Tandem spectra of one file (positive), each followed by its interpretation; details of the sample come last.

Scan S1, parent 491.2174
strong (>30%): 229.1546 [C11H21N2O3+]
medium (5-30%): 182.0447 [C8H8NO4+] 183.1491 [C10H19N2O+] 230.1583 246.0430 [C9H12NO5S+] 263.0694
weak (<5%): 129.1022 171.0762 [C7H11N2O3+] 199.0710 231.0610 243.1341
Annotation: The ion is C20H35N4O8S+. Likely class: Polypeptides. Estimated probability 0.98. Eluted at 1.5 min.

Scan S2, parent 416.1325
strong (>30%): 136.0617 [C5H6N5+] 204.1243 [C10H14N5+]
medium (5-30%): 127.0865 [C6H11N2O+] 129.1022 [C6H13N2O+] 148.0616 [C6H6N5+] 155.0814 [C7H11N2O2+] 205.1281 229.1547 [C11H21N2O3+]
weak (<5%): 102.0548 110.0713 116.0706 132.1019 143.1178 187.0713 187.1079 197.1283 215.1389 [C10H19N2O3+] 230.1579 243.1339 284.1241 348.0709 416.1325 [C15H23N5O7P+ precursor]
Annotation: Ion C15H23N5O7P+, likely [M+H]+ of C15H22N5O7P; structure open. Estimated probability 0.92. Eluted at 1.8 min.
Chance of each structure for C15H22N5O7P [M+H]+: CC(C)=CCNc1ncnc2c1ncn2C1OC(CO)C(OP(=O)(O)O)C1O (in silico): 0.13; CC(C)=CCNc1ncnc2c1ncn2C1OC(CO)C(O)C1OP(=O)(O)O (in silico): 0.03; none of these: 0.84

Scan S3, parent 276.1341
strong (>30%): 188.0706 [C11H10NO2+ (loss of C3H8N2O)] 205.0971 [C11H13N2O2+ (loss of C3H5NO)]
medium (5-30%): 130.0651 [C9H8N+] 132.0807 [C9H10N+] 187.0866 [C11H11N2O+ (loss of C3H7NO2)] 230.1287 [C13H16N3O+ (loss of CH2O2)] 276.1340 [C14H18N3O3+ precursor]
weak (<5%): 131.0684 146.0600 159.0917 189.0739 206.1007 258.1235
Annotation: The ion is C14H18N3O3+. Estimated probability 1.00. Eluted at 1.7 min.

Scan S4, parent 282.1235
strong (>30%): 265.0969 [C16H13N2O2+ (loss of NH3)]
medium (5-30%): 188.0704 [C11H10NO2+ (loss of C5H6N2)] 237.1021 [C15H13N2O+ (loss of CH3NO)] 266.1004 282.1234 [C16H16N3O2+ precursor]
Annotation: The ion is C16H16N3O2+. Estimated probability 0.98. Eluted at 2.1 min.

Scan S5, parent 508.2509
strong (>30%): 110.0713 [C5H8N3+] 227.1138 391.2086 [C18H27N6O4+] 419.2036 [C19H27N6O5+ (loss of C3H7NO2)] 508.2509 [C22H34N7O7+ precursor]
medium (5-30%): 129.1022 [C6H13N2O+] 209.1031 392.2122 420.2068 437.2146 [C19H29N6O6+ (loss of C3H5NO)] 490.2402 [C22H32N7O6+ (loss of H2O)]
weak (<5%): 120.0807 [C8H10N+] 156.0766 190.0523 219.1490 [C13H19N2O+] 223.1554 226.1187 228.1172 254.1498 340.1978 [C15H26N5O4+] 373.1983 462.2461
Annotation: Ion C22H34N7O7+, likely [M+H]+ of C22H33N7O7; structure open. Estimated probability 0.93. Eluted at 1.7 min.

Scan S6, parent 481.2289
strong (>30%): 120.0807 [C8H10N+] 281.1130 [C13H17N2O5+]
medium (5-30%): 128.1069 [C7H14NO+] 173.1284 [C8H17N2O2+] 183.1127 [C9H15N2O2+] 201.1232 [C9H17N2O3+] 221.1284 [C12H17N2O2+] 249.1233 [C13H17N2O3+] 398.1709 [C21H24N3O5+ (loss of CH9NO3)]
weak (<5%): 121.0840 129.1022 136.0756 [C8H10NO+] 166.0861 182.0812 187.0712 [C7H11N2O4+] 205.0970 231.1125 [C13H15N2O2+] 253.1179 259.1073 282.1167 330.1810 [C18H24N3O3+] 382.1601
Annotation: Ion C22H33N4O8+, likely [M+H]+ of C22H32N4O8; structure open. Estimated probability 0.92. Eluted at 2.0 min.
Chance of each structure for C22H32N4O8 [M+H]+: CC(C)CC(NC(=O)C(N)CO)C(=O)NC(Cc1ccccc1)C(=O)NC(CC(=O)O)C(=O)O (in silico): 0.15; CCC(C)C(NC(=O)C(N)CO)C(=O)NC(Cc1ccccc1)C(=O)NC(CC(=O)O)C(=O)O (in silico): 0.06; none of these: 0.79

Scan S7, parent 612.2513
strong (>30%): 189.0869 [C7H13N2O4+] 203.1026 [C8H15N2O4+] 217.0819 [C8H13N2O5+] 231.0975 [C9H15N2O5+] 346.1241 [C13H20N3O8+] 364.1503 [C17H22N3O6+]
medium (5-30%): 120.0807 [C8H10N+] 129.1021 [C6H13N2O+] 130.0497 [C5H8NO3+] 140.0704 [C7H10NO2+] 144.0653 [C6H10NO3+] 166.0863 [C9H12NO2+] 168.0655 [C8H10NO3+] 171.0762 [C7H11N2O3+] 185.0921 [C8H13N2O3+] 218.0850 245.0767 [C9H13N2O6+] 267.1339 [C13H19N2O4+] 318.1450 [C16H20N3O4+] 328.1136 429.1617 [C17H25N4O9+] 447.1717 [C17H27N4O10+]
Annotation: Ion C26H38N5O12+, likely [M+H]+ of C26H37N5O12; structure open. Estimated probability 1.00. Eluted at 1.9 min.
Chance of each structure for C26H37N5O12 [M+H]+: CC(O)C(N)C(=O)NC(CCC(=O)O)C(=O)NC(CC(=O)O)C(=O)NC(C(=O)NC(Cc1ccccc1)C(=O)O)C(C)O (in silico): 0.12; none of these: 0.88

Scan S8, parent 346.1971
strong (>30%): 187.1077 [C8H15N2O3+]
medium (5-30%): 132.1019 [C6H14NO2+] 169.0972 [C8H13N2O2+] 188.1112 201.1232 [C9H17N2O3+] 215.1027 [C9H15N2O4+] 247.1288 [C10H19N2O5+ (loss of C5H9NO)] 329.1130
weak (<5%): 127.0865 [C6H11N2O+] 129.1022 142.0862 229.1183 311.1025
Annotation: Ion C15H28N3O6+, likely [M+H]+ of C15H27N3O6; structure open. Estimated probability 0.99. Eluted at 2.0 min.
Chance of each structure for C15H27N3O6 [M+H]+: Asp-Val-Ile, CCC(C)C(NC(=O)C(NC(=O)C(N)CC(=O)O)C(C)C)C(=O)O: 0.04; Asp-Val-Leu, CC(C)CC(NC(=O)C(NC(=O)C(N)CC(=O)O)C(C)C)C(=O)O: 0.04; Val-Asp-Ile, CCC(C)C(NC(=O)C(CC(=O)O)NC(=O)C(N)C(C)C)C(=O)O: 0.04; none of these: 0.88

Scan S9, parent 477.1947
strong (>30%): 237.1208 [C10H18N2NaO3+] 378.1270 [C15H21N3NaO7+ (loss of C5H9NO)] 477.1956 [C20H30N4NaO8+ precursor]
medium (5-30%): 129.1022 [C6H13N2O+] 229.1546 [C11H21N2O3+] 263.0636 279.1364
weak (<5%): 110.0712 [C5H8N3+] 116.0705 [C5H10NO2+] 138.0524 [C5H9NNaO2+] 147.1127 [C6H15N2O2+] 159.0916 [C10H11N2+] 166.0533 187.0862 [C11H11N2O+] 201.1231 [C9H17N2O3+] 235.0687 [C9H12N2NaO4+] 244.1653 [C11H22N3O3+] 249.0980 281.0742 309.1811 360.1161 [C15H19N3NaO6+] 379.1310
Annotation: Ion C20H30N4NaO8+, likely [M+Na]+ of C20H30N4O8; structure open. Estimated probability 0.97. Eluted at 1.8 min.
Chance of each structure for C20H30N4O8 [M+Na]+: CC(C)C(NC(=O)C1CCCN1C(=O)C(CCC(=O)O)NC(=O)C1CCC(=O)N1)C(=O)O (in silico): 0.17; none of these: 0.83

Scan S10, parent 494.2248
strong (>30%): 120.0808 [C8H10N+] 214.1186 [C9H16N3O3+] 281.1132 [C13H17N2O5+]
medium (5-30%): 166.0862 [C9H12NO2+] 169.0971 [C8H13N2O2+] 186.1237 [C8H16N3O2+] 197.0920 [C9H13N2O3+] 215.1221 231.0613 [C8H11N2O6+] 234.1237 [C12H16N3O2+] 262.1186 [C13H16N3O3+] 282.1168 316.1654 [C17H22N3O3+] 330.1297 [C13H20N3O7+] 360.1186 [C17H18N3O6+] 361.1868 378.1298 [C17H20N3O7+]
weak (<5%): 121.0841 129.1022 215.1027 245.0920 263.1027
Annotation: Ion C22H32N5O8+, likely [M+H]+ of C22H31N5O8; structure open. Estimated probability 0.99. Eluted at 1.9 min.
Chance of each structure for C22H31N5O8 [M+H]+: CC(C)C(N)C(=O)NC(CC(N)=O)C(=O)NC(Cc1ccccc1)C(=O)NC(CC(=O)O)C(=O)O (in silico): 0.23; none of these: 0.77

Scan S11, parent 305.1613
strong (>30%): 112.0757 [C6H10NO+] 305.1609 [C15H21N4O3+ precursor]
medium (5-30%): 208.0967 [C11H14NO3+ (loss of C4H7N3)] 259.1441 262.1549 [C14H20N3O2+ (loss of HNCO)] 287.1390 288.1335 [C15H18N3O3+ (loss of NH3)]
weak (<5%): 113.0789 120.0807 146.0963 158.0924 [C6H12N3O2+] 188.0705 259.1558 287.1713
Annotation: Best ion formula, uncertain: C15H21N4O3+. Estimated probability 0.51. Eluted at 2.0 min.

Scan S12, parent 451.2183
strong (>30%): 102.0549 [C4H8NO2+] 120.0807 [C8H10N+] 157.0972 [C7H13N2O2+] 166.0862 [C9H12NO2+] 187.0712 [C7H11N2O4+] 277.1182 [C14H17N2O4+] 281.1131 [C13H17N2O5+] 286.1396 [C12H20N3O5+]
medium (5-30%): 129.1021 [C6H13N2O+] 143.1179 [C7H15N2O+] 159.0764 [C6H11N2O3+] 171.1126 [C8H15N2O2+] 197.0921 [C9H13N2O3+] 223.1078 [C11H15N2O3+] 231.1127 [C13H15N2O2+] 235.1077 [C12H15N2O3+] 258.1447 [C11H20N3O4+] 280.1377 334.1396 [C16H20N3O5+] 352.1496 [C16H22N3O6+ (loss of C5H9NO)] 380.1432 [C17H22N3O7+ (loss of C4H9N)] 451.2162 [C21H31N4O7+ precursor]
Annotation: Ion C21H31N4O7+, likely [M+H]+ of C21H30N4O7; structure open. Estimated probability 0.96. Eluted at 2.2 min.
Chance of each structure for C21H30N4O7 [M+H]+: CC(C)C(N)C(=O)NCC(=O)NC(CCC(=O)O)C(=O)NC(Cc1ccccc1)C(=O)O (in silico): 0.10; none of these: 0.90

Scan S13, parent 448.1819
strong (>30%): 132.0807 [C9H10N+] 187.0865 [C11H11N2O+] 216.1131 [C12H14N3O+] 244.1079 [C13H14N3O2+]
medium (5-30%): 120.0807 [C8H10N+] 129.1021 [C6H13N2O+] 130.0651 [C9H8N+] 133.0607 [C4H9N2O3+] 159.0917 [C10H11N2+] 187.0716 [C7H11N2O4+] 188.0704 [C11H10NO2+] 199.0862 [C12H11N2O+] 205.0819 [C7H13N2O5+] 205.0967 [C11H13N2O2+] 217.1166 226.0824 [C9H12N3O4+] 227.0663 [C9H11N2O5+] 242.0771 [C9H12N3O5+] 244.0929 [C9H14N3O5+] 263.1393 [C14H19N2O3+] 333.1921 [C17H25N4O3+] 359.1347 [C17H19N4O5+ (loss of C3H7NO2)]
Annotation: Ion C20H26N5O7+, likely [M+H]+ of C20H25N5O7; structure open. Estimated probability 0.98. Eluted at 1.9 min.
Chance of each structure for C20H25N5O7 [M+H]+: CC(NC(=O)C(CC(=O)O)NC(=O)C(Cc1c[nH]c2ccccc12)NC(=O)CN)C(=O)O (in silico): 0.12; NCC(=O)NC(Cc1c[nH]c2ccccc12)C(=O)NC(CCC(=O)O)C(=O)NCC(=O)O (in silico): 0.05; none of these: 0.83

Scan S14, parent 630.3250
strong (>30%): 244.1290 [C10H18N3O4+]
medium (5-30%): 147.0763 [C5H11N2O3+] 227.1025 [C10H15N2O4+] 245.1323 369.1918 391.1974 [C19H27N4O5+] 630.3240 [C30H44N7O8+ precursor]
weak (<5%): 129.1021 130.0498 222.1235 387.2025 456.2600 484.2550
Annotation: Ion C30H44N7O8+, likely [M+H]+ of C30H43N7O8; structure open. Estimated probability 0.94. Eluted at 2.1 min.
Chance of each structure for C30H43N7O8 [M+H]+: NCCCCC(NC(=O)C1CCC(=O)N1)C(=O)NC(Cc1ccccc1)C(=O)N1CCCC1C(=O)NC(CCC(N)=O)C(=O)O (in silico): 0.23; none of these: 0.77

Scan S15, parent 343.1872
strong (>30%): 284.1392 [C16H18N3O2+ (loss of CH5N3)] 343.1876 [C17H23N6O2+ precursor]
medium (5-30%): 283.1552 [C16H19N4O+ (loss of CH4N2O)] 326.1610 [C17H20N5O2+ (loss of NH3)]
weak (<5%): 129.1021 130.0650 [C9H8N+] 132.0807 153.0658 [C7H9N2O2+] 155.0814 170.0597 183.1490 195.0877 [C8H11N4O2+] 197.1030 [C8H13N4O2+] 211.1077 261.0551 285.1428 301.1659 327.1646
Annotation: Ion C17H23N6O2+, likely [M+H]+ of C17H22N6O2; structure open. Estimated probability 0.99. Eluted at 1.1 min.
Chance of each structure for C17H22N6O2 [M+H]+: NC(N)=NCCCC1NC(=O)C(Cc2c[nH]c3ccccc23)NC1=O: 0.18; none of these: 0.82

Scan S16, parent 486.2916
strong (>30%): 254.1498 [C12H20N3O3+] 272.1603 [C12H22N3O4+] 325.2232 353.2181 [C17H29N4O4+]
medium (5-30%): 116.0705 [C5H10NO2+] 129.0657 [C5H9N2O2+] 129.1021 [C6H13N2O+] 155.1177 [C8H15N2O+] 171.1127 [C8H15N2O2+] 173.1284 [C8H17N2O2+] 183.1127 [C9H15N2O2+] 201.1232 [C9H17N2O3+] 212.1392 [C10H18N3O2+] 215.1389 [C10H19N2O3+] 228.1341 [C10H18N3O3+] 229.1546 [C11H21N2O3+] 240.1341 [C11H18N3O3+] 255.1540 299.2076 [C14H27N4O3+] 326.2266 343.2340 [C16H31N4O4+] 371.2286 [C17H31N4O5+]
Annotation: Ion C22H40N5O7+, likely [M+H]+ of C22H39N5O7; structure open. Estimated probability 0.99. Eluted at 2.1 min.

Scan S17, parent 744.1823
strong (>30%): 317.1529
medium (5-30%): 136.0617 [C5H6N5+] 215.0849 318.1561 348.0702
weak (<5%): 159.0585 [C6H11N2OS+] 184.0968 261.1266
Annotation: The ion is C24H40N7O14P2S+. Estimated probability 0.99. Eluted at 2.0 min.

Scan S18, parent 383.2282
strong (>30%): 229.1546 [C11H21N2O3+] 286.1759 [C13H24N3O4+ (loss of C5H7NO)]
medium (5-30%): 127.0865 [C6H11N2O+] 155.0814 [C7H11N2O2+] 183.1490 [C10H19N2O+] 230.1581 337.2232 [C17H29N4O3+ (loss of CH2O2)] 383.2285 [C18H31N4O5+ precursor]
weak (<5%): 129.1021 244.1654 [C11H22N3O3+] 252.1341 [C12H18N3O3+] 270.1443 287.1793
Annotation: Ion C18H31N4O5+, likely [M+H]+ of C18H30N4O5; structure open. Likely class: Polypeptides. Estimated probability 0.98. Eluted at 1.8 min.
Chance of each structure for C18H30N4O5 [M+H]+: CCC(C)C(NC(=O)C1CCCN1C(=O)CNC(=O)C1CCCN1)C(=O)O (in silico): 0.09; CC(C)CC(NC(=O)C1CCCN1C(=O)CNC(=O)C1CCCN1)C(=O)O (in silico): 0.05; none of these: 0.86

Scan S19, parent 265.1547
strong (>30%): 120.0807 [C8H10N+] 166.0863 [C9H12NO2+ (loss of C5H9NO)]
medium (5-30%): 130.0498 [C5H8NO3+] 167.0896 219.1492 [C13H19N2O+ (loss of CH2O2)] 265.1545 [C14H21N2O3+ precursor]
weak (<5%): 129.0658 129.1021 136.0756 [C8H10NO+] 147.0764
Annotation: Ion C14H21N2O3+, likely [M+H]+ of C14H20N2O3; structure open. Estimated probability 0.96. Eluted at 1.8 min.

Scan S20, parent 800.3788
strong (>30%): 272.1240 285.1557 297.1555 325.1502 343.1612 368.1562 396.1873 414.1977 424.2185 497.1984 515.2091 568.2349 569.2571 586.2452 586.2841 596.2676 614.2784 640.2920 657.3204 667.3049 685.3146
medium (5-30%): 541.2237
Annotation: No confident match or formula. Eluted at 1.9 min.

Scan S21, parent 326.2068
strong (>30%): 183.1491 [C10H19N2O+] 211.1440 [C11H19N2O2+]
medium (5-30%): 116.0705 [C5H10NO2+] 184.1525 229.1545 [C11H21N2O3+ (loss of C5H7NO)]
weak (<5%): 166.0974 212.1476 326.2075 [C16H28N3O4+ precursor]
Annotation: Ion C16H28N3O4+, likely [M+H]+ of C16H27N3O4; structure open. Estimated probability 0.99. Eluted at 1.9 min.
Chance of each structure for C16H27N3O4 [M+H]+: Pro-Ile-Pro, CCC(C)C(NC(=O)C1CCCN1)C(=O)N1CCCC1C(=O)O: 0.47; Pro-Leu-Pro, CC(C)CC(NC(=O)C1CCCN1)C(=O)N1CCCC1C(=O)O: 0.14; none of these: 0.39

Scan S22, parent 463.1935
strong (>30%): 145.0607 [C5H9N2O3+] 159.0917 [C10H11N2+] 188.0705 [C11H10NO2+] 205.0971 [C11H13N2O2+] 214.0822 [C8H12N3O4+] 241.0931 [C9H13N4O4+] 259.1037 [C9H15N4O5+] 292.1291 [C14H18N3O4+] 331.1400 [C16H19N4O4+]
medium (5-30%): 115.0502 [C4H7N2O2+] 117.0658 [C4H9N2O2+] 127.0502 [C5H7N2O2+] 129.1022 [C6H13N2O+] 130.0652 [C9H8N+] 172.0716 [C6H10N3O3+] 196.0714 [C8H10N3O3+] 213.0980 231.1087 [C8H15N4O4+] 274.1183 [C14H16N3O3+] 399.1774 [C19H23N6O4+ (loss of CH2O2 + H2O)] 427.1726 [C20H23N6O5+ (loss of 2 H2O)] 445.1832 [C20H25N6O6+ (loss of H2O)]
Annotation: Ion C20H27N6O7+, likely [M+H]+ of C20H26N6O7; structure open. Estimated probability 0.99. Eluted at 1.7 min.
Chance of each structure for C20H26N6O7 [M+H]+: NCC(=O)NCC(=O)NCC(=O)NC(CO)C(=O)NC(Cc1c[nH]c2ccccc12)C(=O)O (in silico): 0.19; none of these: 0.81

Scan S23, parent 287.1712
strong (>30%): 287.1713 [C12H23N4O4+ precursor]
medium (5-30%): 112.0869 [C5H10N3+] 116.0706 [C5H10NO2+] 151.0753 [C9H11O2+] 174.0872 [C6H12N3O3+] 227.1389 [C11H19N2O3+ (loss of CH4N2O)] 228.1230 [C11H18NO4+ (loss of CH5N3)] 244.0966
weak (<5%): 115.0866 [C5H11N2O+] 120.0807 [C8H10N+] 130.0653 [C9H8N+] 144.0806 [C10H10N+] 156.0768 [C6H10N3O2+] 158.0923 [C6H12N3O2+] 175.1189 [C6H15N4O2+] 184.1329 [C10H18NO2+] 198.0911 200.1284 [C10H18NO3+ (loss of C2H5N3O)] 241.0278 241.1333 246.0738 270.1446 [C12H20N3O4+ (loss of NH3)]
Annotation: Ion C12H23N4O4+, likely [M+H]+ of C12H22N4O4; structure open. Likely class: Carboxylic acids and derivatives. Estimated probability 0.93. Eluted at 2.1 min.

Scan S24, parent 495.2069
strong (>30%): 120.0807 [C8H10N+] 166.0863 [C9H12NO2+] 169.0971 [C8H13N2O2+] 187.1076 [C8H15N2O3+] 215.1026 [C9H15N2O4+] 231.0612 [C8H11N2O6+] 235.1078 [C12H15N2O3+] 281.1131 [C13H17N2O5+] 330.1295 [C13H20N3O7+]
medium (5-30%): 185.0556 [C7H9N2O4+] 197.0921 [C9H13N2O3+] 203.0661 [C7H11N2O5+] 214.1185 [C9H16N3O3+] 221.0923 [C11H13N2O3+] 245.0919 [C13H13N2O3+] 246.0761 [C13H12NO4+] 263.1025 [C13H15N2O4+] 282.1167 332.1239 [C16H18N3O5+] 378.1294 [C17H20N3O7+] 396.1401 [C17H22N3O8+ (loss of C5H9NO)] 431.1926 [C21H27N4O6+ (loss of CH2O2 + H2O)]
Annotation: Ion C22H31N4O9+, likely [M+H]+ of C22H30N4O9; structure open. Likely class: Polypeptides. Estimated probability 0.99. Eluted at 2.0 min.
Chance of each structure for C22H30N4O9 [M+H]+: CC(C)C(N)C(=O)NC(CC(=O)O)C(=O)NC(CC(=O)O)C(=O)NC(Cc1ccccc1)C(=O)O (in silico): 0.16; none of these: 0.84

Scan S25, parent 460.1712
strong (>30%): 251.1025 [C12H15N2O4+]
medium (5-30%): 136.0757 [C8H10NO+] 182.0811 [C9H12NO3+] 229.1546 233.0919 [C12H13N2O3+] 252.1062
weak (<5%): 129.1021 165.0546 [C9H9O3+] 188.0704 191.0814 206.0809 279.0974 [C13H15N2O5+]
Annotation: Ion C22H26N3O8+, likely [M+H]+ of C22H25N3O8; structure open. Estimated probability 0.99. Eluted at 1.8 min.
Chance of each structure for C22H25N3O8 [M+H]+: Asp-Tyr-Tyr, NC(CC(=O)O)C(=O)NC(Cc1ccc(O)cc1)C(=O)NC(Cc1ccc(O)cc1)C(=O)O: 0.47; none of these: 0.53

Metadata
Sample origin: Streptomyces sp.
MS platform: Q Exactive
Run details: extract: methanol; time: 14 days; medium: ISP-2 agar; method: C18 reversed phase, positive mode DDA, Q Exactive; material: culture extract
Dataset: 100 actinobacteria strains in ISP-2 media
